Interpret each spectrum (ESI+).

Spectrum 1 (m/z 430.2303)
68.050:5[C4H6N+] 86.060:72[C4H8NO+] 86.096:7[C5H12N+] 143.082:18[C6H11N2O2+] 143.118:10[C7H15N2O+] 147.077:5[C5H11N2O3+] 171.077:31[C7H11N2O3+] 260.124:100[C10H18N3O5+ loss of C8H14N2O2]
Result: C18H32N5O7+; most likely C18H31N5O7 as [M+H]+. No structure assigned. Likely class: Carboxylic acids and derivatives. Eluted at 134 s.
Structure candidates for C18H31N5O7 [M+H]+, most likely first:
  0.08 CC(C)CC(NC(=O)CN)C(=O)N1CC(O)CC1C(=O)NCC(=O)NC(C)C(=O)O (in silico)
  0.03 CCC(C)C(NC(=O)CN)C(=O)N1CC(O)CC1C(=O)NCC(=O)NC(C)C(=O)O (in silico)
  0.89 not listed

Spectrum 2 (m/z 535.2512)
86.060:49[C4H8NO+] 120.081:42[C8H10N+] 143.082:22[C6H11N2O2+] 171.077:61[C7H11N2O3+] 233.129:31[C13H17N2O2+] 242.114:100[C10H16N3O4+] 261.124:25[C14H17N2O3+] 285.156:17[C12H21N4O4+] 313.151:39[C13H21N4O5+] 318.145:27[C16H20N3O4+] 361.187:27 388.183:44[C15H26N5O7+ loss of C9H9NO] 389.183:23[C19H25N4O5+ loss of C5H10N2O3] 535.250:28[C24H35N6O8+ precursor]
Result: C24H35N6O8+; most likely C24H34N6O8 as [M+H]+. No structure assigned. Likely class: Polypeptides. Eluted at 135 s.
Structure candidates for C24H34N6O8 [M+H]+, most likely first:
  0.21 CC(NC(=O)CNC(=O)C1CC(O)CN1C(=O)C(N)Cc1ccccc1)C(=O)NC(C)C(=O)NCC(=O)O (in silico)
  0.79 not listed

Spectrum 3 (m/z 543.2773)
86.060:13[C4H8NO+] 86.096:3 127.087:6 143.081:7[C6H11N2O2+] 143.118:6[C7H15N2O+] 155.081:4 171.076:16[C7H11N2O3+] 185.092:3 203.103:89[C8H15N2O4+] 242.114:6[C10H16N3O4+] 260.124:18[C10H18N3O5+] 355.161:4[C15H23N4O6+ loss of C8H16N2O3] 373.172:100[C15H25N4O7+ loss of C8H14N2O2]
Result: C23H39N6O9+; most likely C23H38N6O9 as [M+H]+. No structure assigned. Eluted at 135 s.

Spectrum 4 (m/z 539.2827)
71.068:8 86.060:6[C4H8NO+] 127.087:25 128.090:6 132.066:9[C5H10NO3+] 155.081:32 156.085:11 229.118:100[C10H17N2O4+] 230.122:65 242.150:10[C11H20N3O3+] 286.140:12[C12H20N3O5+] 287.143:11 383.193:28[C17H27N4O6+ loss of C7H12N2O2] 384.196:65
Result: Composition C24H39N6O8+; not identified further. This ion alone may not settle the call. Eluted at 137 s.

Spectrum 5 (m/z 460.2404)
68.049:5[C4H6N+] 70.065:6[C4H8N+] 86.060:75[C4H8NO+] 86.096:12[C5H12N+] 120.065:3 143.081:29[C6H11N2O2+] 143.118:14[C7H15N2O+] 159.076:25[C6H11N2O3+] 171.076:47[C7H11N2O3+] 177.087:4[C6H13N2O4+] 189.087:5[C7H13N2O4+] 272.124:56[C11H18N3O5+ loss of C8H16N2O3] 290.135:100[C11H20N3O6+ loss of C8H14N2O2]
Result: C19H34N5O8+; most likely C19H33N5O8 as [M+H]+. No structure assigned. Eluted at 140 s.

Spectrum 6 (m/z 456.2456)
70.065:60[C4H8N+] 86.060:3 116.071:39[C5H10NO2+] 127.087:10 155.081:28 159.113:11[C7H15N2O2+] 171.077:5[C7H11N2O3+] 173.092:51[C7H13N2O3+] 189.087:8[C7H13N2O4+] 270.145:100[C12H20N3O4+ loss of C8H14N2O3] 286.140:10[C12H20N3O5+ loss of C8H14N2O2]
Result: C20H34N5O7+; most likely C20H33N5O7 as [M+H]+. No structure assigned. Likely class: Polypeptides. Eluted at 140 s.

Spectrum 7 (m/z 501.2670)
70.065:100[C4H8N+] 86.096:42[C5H12N+] 127.087:31 132.066:33[C5H10NO3+] 155.082:30 169.134:24[C9H17N2O+] 187.108:31[C8H15N2O3+] 197.129:30[C10H17N2O2+] 229.130:19[C9H17N4O3+] 257.125:29[C10H17N4O4+] 268.166:22[C13H22N3O3+] 342.214:60 343.198:25[C15H27N4O5+ loss of C6H10N2O3] 370.209:30[C16H28N5O5+ loss of C5H9NO3]
Result: C21H37N6O8+; most likely C21H36N6O8 as [M+H]+. No structure assigned. Eluted at 140 s.

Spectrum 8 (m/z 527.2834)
86.096:6[C5H12N+] 127.086:21 132.065:10[C5H10NO3+] 143.118:12[C7H15N2O+] 155.081:14 171.113:4 229.118:100[C10H17N2O4+] 286.140:19[C12H20N3O5+] 357.177:5[C15H25N4O6+ loss of C8H14N2O2] 368.229:4 396.225:4
Result: C23H39N6O8+; most likely C23H38N6O8 as [M+H]+. No structure assigned. Likely class: Polypeptides. Eluted at 142 s.
Structure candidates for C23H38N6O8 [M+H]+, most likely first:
  0.09 CC(C)CC(NC(=O)CN)C(=O)NC(C)C(=O)NCC(=O)N1CCCC1C(=O)N1C(O)CCC1C(=O)O
  0.05 CC(C)CC(NC(=O)CN)C(=O)NC(C)C(=O)NCC(=O)N1CCCC1C(=O)N1CC(O)CC1C(=O)O (in silico)
  0.86 not listed

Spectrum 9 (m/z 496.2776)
70.065:100[C4H8N+] 86.096:4[C5H12N+] 127.086:76 132.065:13[C5H10NO3+] 155.081:43 181.097:6[C9H13N2O2+] 183.149:37[C10H19N2O+] 211.144:6[C11H19N2O2+] 229.118:77[C10H17N2O4+] 268.166:8[C13H22N3O3+] 286.140:48[C12H20N3O5+] 365.218:4[C18H29N4O4+ loss of C5H9NO3] 409.209:8[C19H29N4O6+ loss of C4H9NO] 496.275:12[C23H38N5O7+ precursor]
Result: C23H38N5O7+; most likely C23H37N5O7 as [M+H]+. No structure assigned. Likely class: Polypeptides. Eluted at 142 s.
Structure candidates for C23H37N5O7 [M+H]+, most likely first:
  0.08 CC(C)CC(NC(=O)C1CCCN1)C(=O)NCC(=O)N1CCCC1C(=O)N1CC(O)CC1C(=O)O (in silico)
  0.03 CCC(C)C(NC(=O)C1CCCN1)C(=O)NCC(=O)N1CCCC1C(=O)N1CC(O)CC1C(=O)O (in silico)
  0.89 not listed

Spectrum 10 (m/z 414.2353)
70.065:100[C4H8N+] 86.097:20[C5H12N+] 127.087:51 155.082:28 183.150:47[C10H19N2O+] 211.145:7[C11H19N2O2+] 226.119:7[C10H16N3O3+ loss of C8H16N2O3] 240.171:5[C12H22N3O2+ loss of C6H10N2O4] 268.166:4[C13H22N3O3+ loss of C5H10N2O3] 286.177:12[C13H24N3O4+ loss of C5H8N2O2] 311.209:7[C15H27N4O3+ loss of C3H5NO3]
Result: C18H32N5O6+; most likely C18H31N5O6 as [M+H]+. No structure assigned. Likely class: Polypeptides. Eluted at 142 s.

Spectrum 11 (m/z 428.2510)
70.065:100[C4H8N+] 72.081:19[C4H10N+] 127.087:29 129.102:5[C6H13N2O+] 155.082:21 169.134:67[C9H17N2O+] 175.108:5[C7H15N2O3+] 197.129:19[C10H17N2O2+] 226.155:9[C11H20N3O2+] 254.150:12[C12H20N3O3+ loss of C7H14N2O3] 272.161:38[C12H22N3O4+ loss of C7H12N2O2] 325.224:12[C16H29N4O3+ loss of C3H5NO3] 329.182:11[C14H25N4O5+ loss of C5H9NO] 353.218:5[C17H29N4O4+ loss of C2H5NO2]
Result: C19H34N5O6+; most likely C19H33N5O6 as [M+H]+. No structure assigned. Likely class: Polypeptides. Eluted at 144 s.
Structure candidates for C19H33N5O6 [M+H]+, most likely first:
  0.15 CC(C)C(N)C(=O)NCC(=O)N1CCCC1C(=O)NC(C(=O)NCC(=O)O)C(C)C (in silico)
  0.10 CC(C)C(N)C(=O)N1CCCC1C(=O)NCC(=O)NC(C(=O)NCC(=O)O)C(C)C
  0.75 not listed

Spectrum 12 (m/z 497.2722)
70.065:96[C4H8N+] 71.068:18 127.087:49 128.090:15 155.082:34 156.085:14 215.139:100[C10H19N2O3+] 216.143:74 226.119:6[C10H16N3O3+] 272.161:25[C12H22N3O4+] 273.164:26 284.144:7 369.214:19[C17H29N4O5+ loss of C5H8N2O2] 370.217:58
Result: C22H37N6O7+; most likely C22H36N6O7 as [M+H]+. No structure assigned. Likely class: Polypeptides. Eluted at 145 s.

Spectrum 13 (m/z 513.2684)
70.065:98[C4H8N+] 86.060:16[C4H8NO+] 86.096:9[C5H12N+] 127.087:100 155.082:33 171.077:16[C7H11N2O3+] 173.092:8[C7H13N2O3+] 268.130:7[C12H18N3O4+] 270.146:16[C12H20N3O4+] 325.152:10 359.194:15[C15H27N4O6+ loss of C7H10N2O2] 410.242:8 438.237:16 513.270:10[C22H37N6O8+ precursor]
Result: C22H37N6O8+; most likely C22H36N6O8 as [M+H]+. No structure assigned. Likely class: Polypeptides. Eluted at 146 s.

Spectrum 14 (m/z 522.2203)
86.060:54[C4H8NO+] 120.081:9[C8H10N+] 143.081:17[C6H11N2O2+] 148.060:5[C5H10NO4+] 171.076:31[C7H11N2O3+] 177.102:11[C10H13N2O+] 205.082:12[C7H13N2O5+] 300.119:3 318.129:100[C12H20N3O7+]
Result: C23H32N5O9+; most likely C23H31N5O9 as [M+H]+. No structure assigned. Likely class: Carboxylic acids and derivatives. Eluted at 147 s.
Structure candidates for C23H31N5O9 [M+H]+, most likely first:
  0.20 NCC(=O)NC(Cc1ccccc1)C(=O)N1CC(O)CC1C(=O)NCC(=O)NC(CCC(=O)O)C(=O)O (in silico)
  0.80 not listed

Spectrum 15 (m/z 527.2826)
86.060:15[C4H8NO+] 86.096:5[C5H12N+] 127.087:39 143.082:7[C6H11N2O2+] 143.118:6[C7H15N2O+] 155.081:15 171.077:18[C7H11N2O3+] 187.108:100[C8H15N2O3+] 244.129:18[C10H18N3O4+] 268.130:6[C12H18N3O4+] 357.177:94[C15H25N4O6+ loss of C8H14N2O2] 410.240:5[C19H32N5O5+ loss of C4H7NO3] 438.235:11[C20H32N5O6+ loss of C3H7NO2] 527.282:7[C23H39N6O8+ precursor]
Result: C23H39N6O8+; most likely C23H38N6O8 as [M+H]+. No structure assigned. Eluted at 149 s.
Structure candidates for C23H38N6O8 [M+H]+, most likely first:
  0.08 CC(C)CC(NC(=O)CN)C(=O)N1CC(O)CC1C(=O)NCC(=O)N1CCCC1C(=O)NC(C)C(=O)O (in silico)
  0.04 CCC(C)C(NC(=O)CN)C(=O)N1CC(O)CC1C(=O)NCC(=O)N1CCCC1C(=O)NC(C)C(=O)O (in silico)
  0.88 not listed

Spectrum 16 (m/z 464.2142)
68.050:4[C4H6N+] 86.060:66[C4H8NO+] 120.081:18[C8H10N+] 143.082:17[C6H11N2O2+] 147.077:5[C5H11N2O3+] 171.077:29[C7H11N2O3+] 177.103:14[C10H13N2O+] 260.125:100[C10H18N3O5+]
Result: C21H30N5O7+; most likely C21H29N5O7 as [M+H]+. No structure assigned. Likely class: Carboxylic acids and derivatives. Eluted at 151 s.
Structure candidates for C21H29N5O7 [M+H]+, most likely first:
  0.22 CC(NC(=O)CNC(=O)C1CC(O)CN1C(=O)C(Cc1ccccc1)NC(=O)CN)C(=O)O (in silico)
  0.78 not listed

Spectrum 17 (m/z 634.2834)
86.060:41[C4H8NO+] 120.081:32[C8H10N+] 143.081:19[C6H11N2O2+] 171.076:74[C7H11N2O3+] 188.103:49[C7H14N3O3+] 189.087:100[C7H13N2O4+] 290.150:24[C15H20N3O3+] 299.135:10 318.145:49[C16H20N3O4+] 336.155:11[C16H22N3O5+] 375.167:9 418.208:38 446.203:56 506.223:42[C23H32N5O8+ loss of C5H8N2O2]
Result: C28H40N7O10+; most likely C28H39N7O10 as [M+H]+. No structure assigned. Eluted at 152 s.

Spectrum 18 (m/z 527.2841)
86.060:12[C4H8NO+] 127.087:10 143.082:5[C6H11N2O2+] 143.118:5[C7H15N2O+] 155.082:5 171.077:14[C7H11N2O3+] 187.108:100[C8H15N2O3+] 244.130:18[C10H18N3O4+] 357.177:97[C15H25N4O6+ loss of C8H14N2O2]
Result: C23H39N6O8+; most likely C23H38N6O8 as [M+H]+. No structure assigned. Eluted at 153 s.
Structure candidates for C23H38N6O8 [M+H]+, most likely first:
  0.08 CC(C)CC(NC(=O)CN)C(=O)N1CC(O)CC1C(=O)NCC(=O)N1CCCC1C(=O)NC(C)C(=O)O (in silico)
  0.04 CCC(C)C(NC(=O)CN)C(=O)N1CC(O)CC1C(=O)NCC(=O)N1CCCC1C(=O)NC(C)C(=O)O (in silico)
  0.88 not listed

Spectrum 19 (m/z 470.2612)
70.065:100[C4H8N+] 86.060:48[C4H8NO+] 86.096:22[C5H12N+] 127.087:58 132.066:20[C5H10NO3+] 141.102:18[C7H13N2O+] 155.082:31 169.097:18[C8H13N2O2+] 187.108:65[C8H15N2O3+] 199.144:68[C10H19N2O2+] 226.119:59[C10H16N3O3+] 244.129:62[C10H18N3O4+] 311.208:27[C15H27N4O3+ loss of C6H9NO4] 339.203:18[C16H27N4O4+ loss of C5H9NO3]
Result: C21H36N5O7+; most likely C21H35N5O7 as [M+H]+. No structure assigned. Eluted at 154 s.

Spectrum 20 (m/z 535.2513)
86.060:32[C4H8NO+] 101.071:6[C4H9N2O+] 120.081:8[C8H10N+] 129.066:5[C5H9N2O2+] 143.081:22[C6H11N2O2+] 161.092:8[C6H13N2O3+] 171.076:60[C7H11N2O3+] 177.102:11[C10H13N2O+] 188.103:5[C7H14N3O3+] 218.114:6[C8H16N3O4+] 242.114:44[C10H16N3O4+] 260.124:4[C10H18N3O5+] 331.161:100[C13H23N4O6+] 418.209:4
Result: C24H35N6O8+; most likely C24H34N6O8 as [M+H]+. No structure assigned. Likely class: Carboxylic acids and derivatives. Eluted at 154 s.
Structure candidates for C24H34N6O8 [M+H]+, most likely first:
  0.19 CC(NC(=O)C(C)NC(=O)CNC(=O)C1CC(O)CN1C(=O)C(Cc1ccccc1)NC(=O)CN)C(=O)O (in silico)
  0.81 not listed

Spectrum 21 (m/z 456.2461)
70.065:8[C4H8N+] 86.060:26[C4H8NO+] 86.096:5[C5H12N+] 116.071:50[C5H10NO2+] 143.082:16[C6H11N2O2+] 143.118:9[C7H15N2O+] 171.077:34[C7H11N2O3+] 173.092:42[C7H13N2O3+] 286.140:100[C12H20N3O5+ loss of C8H14N2O2]
Result: C20H34N5O7+; most likely C20H33N5O7 as [M+H]+. No structure assigned. Likely class: Carboxylic acids and derivatives. Eluted at 155 s.

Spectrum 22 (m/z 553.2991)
86.096:7[C5H12N+] 127.087:66 132.066:11[C5H10NO3+] 155.081:39 183.149:7[C10H19N2O+] 212.103:3 229.118:100[C10H17N2O4+] 250.155:9[C13H20N3O2+] 268.166:5[C13H22N3O3+] 286.140:36[C12H20N3O5+] 325.187:7 394.245:5 422.240:7[C20H32N5O5+ loss of C5H9NO3] 553.297:19[C25H41N6O8+ precursor]
Result: C25H41N6O8+; most likely C25H40N6O8 as [M+H]+. No structure assigned. Likely class: Polypeptides. Eluted at 155 s.

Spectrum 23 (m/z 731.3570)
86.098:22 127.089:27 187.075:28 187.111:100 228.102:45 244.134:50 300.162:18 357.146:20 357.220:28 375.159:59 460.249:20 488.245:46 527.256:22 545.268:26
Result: No annotation. Eluted at 158 s.

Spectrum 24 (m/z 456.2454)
70.065:8[C4H8N+] 86.060:28[C4H8NO+] 86.096:6[C5H12N+] 116.071:55[C5H10NO2+] 143.082:18[C6H11N2O2+] 143.118:10[C7H15N2O+] 171.077:37[C7H11N2O3+] 173.092:46[C7H13N2O3+] 286.140:100[C12H20N3O5+ loss of C8H14N2O2]
Result: C20H34N5O7+; most likely C20H33N5O7 as [M+H]+. No structure assigned. Likely class: Carboxylic acids and derivatives. Eluted at 158 s.

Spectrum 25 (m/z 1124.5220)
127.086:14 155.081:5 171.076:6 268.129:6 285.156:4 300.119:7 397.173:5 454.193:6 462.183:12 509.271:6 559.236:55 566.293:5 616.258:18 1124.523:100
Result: No annotation. Eluted at 161 s.

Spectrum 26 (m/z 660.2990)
86.060:22[C4H8NO+] 127.087:76 155.081:24 171.077:18[C7H11N2O3+] 189.087:34[C7H13N2O4+] 229.134:25[C14H17N2O+] 268.130:13 290.151:11[C15H20N3O3+] 318.145:10 325.151:19 375.167:14 444.224:39 472.219:100 660.297:14[C30H42N7O10+ precursor]
Result: C30H42N7O10+; most likely C30H41N7O10 as [M+H]+. No structure assigned. Eluted at 161 s.

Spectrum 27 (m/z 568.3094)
86.096:26[C5H12N+] 127.087:100 155.081:66 183.149:64[C10H19N2O+] 208.108:16[C10H14N3O2+] 211.144:28[C11H19N2O2+] 226.119:19[C10H16N3O3+] 240.171:13[C12H22N3O2+] 268.166:20[C13H22N3O3+] 283.140:20[C12H19N4O4+] 286.176:87[C13H24N3O4+] 343.197:32[C15H27N4O5+] 493.274:21 568.306:27[C25H42N7O8+ precursor]
Result: C25H42N7O8+; most likely C25H41N7O8 as [M+H]+. No structure assigned. Likely class: Polypeptides. Eluted at 166 s.

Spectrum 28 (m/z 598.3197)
86.096:29[C5H12N+] 127.087:100 155.081:58 183.149:70[C10H19N2O+] 211.144:31[C11H19N2O2+] 238.119:26[C11H16N3O3+] 268.166:25[C13H22N3O3+] 286.140:28 286.177:95 295.141:20[C13H19N4O4+] 343.198:46 505.276:18[C24H37N6O6+ loss of C2H7NO3] 523.286:26[C24H39N6O7+ loss of C2H5NO2] 598.319:71[C26H44N7O9+ precursor]
Result: C26H44N7O9+; most likely C26H43N7O9 as [M+H]+. No structure assigned. Likely class: Polypeptides. Eluted at 167 s.

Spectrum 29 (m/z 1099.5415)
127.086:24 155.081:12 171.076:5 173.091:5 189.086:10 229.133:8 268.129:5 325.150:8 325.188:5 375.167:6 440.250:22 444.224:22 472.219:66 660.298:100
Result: Not annotated. Eluted at 168 s.

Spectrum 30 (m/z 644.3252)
86.060:16[C4H8NO+] 86.096:22[C5H12N+] 159.076:12[C6H11N2O3+] 187.071:27[C7H11N2O4+] 189.087:100[C7H13N2O4+] 227.139:17[C11H19N2O3+] 255.134:30[C12H19N2O4+] 286.140:17 343.161:23 354.202:15 357.177:19 428.250:38 438.235:13 456.245:44
Result: C27H46N7O11+; most likely C27H45N7O11 as [M+H]+. No structure assigned. Eluted at 170 s.

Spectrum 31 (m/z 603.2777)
86.060:19[C4H8NO+] 120.081:13[C8H10N+] 127.087:100 132.066:8[C5H10NO3+] 155.082:30 171.077:22[C7H11N2O3+] 229.134:23[C14H17N2O+] 268.130:13[C12H18N3O4+] 290.151:8[C15H20N3O3+] 318.145:13[C16H20N3O4+] 325.151:19[C14H21N4O5+] 375.167:10[C18H23N4O5+] 444.225:30 472.219:72[C23H30N5O6+ loss of C5H9NO3]
Result: C28H39N6O9+; most likely C28H38N6O9 as [M+H]+. No structure assigned. Eluted at 171 s.
Structure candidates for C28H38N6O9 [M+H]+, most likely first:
  0.17 NCC(=O)N1CCCC1C(=O)N1CC(O)CC1C(=O)NCC(=O)NC(Cc1ccccc1)C(=O)N1CC(O)CC1C(=O)O (in silico)
  0.03 NCC(=O)N1CCCC1C(=O)NC(Cc1ccc(O)cc1)C(=O)NCC(=O)N1CCCC1C(=O)N1CC(O)CC1C(=O)O
  0.80 not listed

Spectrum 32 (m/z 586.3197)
86.060:22[C4H8NO+] 143.082:19[C6H11N2O2+] 143.118:13[C7H15N2O+] 171.077:100[C7H11N2O3+] 188.103:18[C7H14N3O3+] 189.087:15[C7H13N2O4+] 242.150:23[C11H20N3O3+] 270.145:73 313.187:13[C14H25N4O4+] 341.182:36 370.246:11[C17H32N5O4+] 412.256:16 416.214:78[C17H30N5O7+ loss of C8H14N2O2] 440.251:22[C20H34N5O6+ loss of C5H10N2O3]
Result: C25H44N7O9+; most likely C25H43N7O9 as [M+H]+. No structure assigned. Eluted at 172 s.

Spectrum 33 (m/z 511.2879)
70.065:100[C4H8N+] 127.087:19 155.081:12 173.092:18[C7H13N2O3+] 183.149:81[C10H19N2O+] 211.144:9[C11H19N2O2+] 226.119:23[C10H16N3O3+] 240.171:9[C12H22N3O2+] 268.166:9[C13H22N3O3+] 311.208:38 339.203:15[C16H27N4O4+ loss of C7H12N2O3] 368.229:17[C17H30N5O4+ loss of C6H9NO3] 383.229:16[C18H31N4O5+ loss of C5H8N2O2] 396.224:25[C18H30N5O5+ loss of C5H9NO2]
Result: C23H39N6O7+; most likely C23H38N6O7 as [M+H]+. No structure assigned. Likely class: Polypeptides. Eluted at 173 s.

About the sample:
Organism: Burkholderia
Instrument: Orbitrap ID-X
Preparation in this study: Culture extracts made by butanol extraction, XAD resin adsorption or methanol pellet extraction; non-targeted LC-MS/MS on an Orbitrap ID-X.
Sample: medium: 2S4G; method: Orbitrap ID-X LC-MS/MS; extract: XAD resin
Dataset: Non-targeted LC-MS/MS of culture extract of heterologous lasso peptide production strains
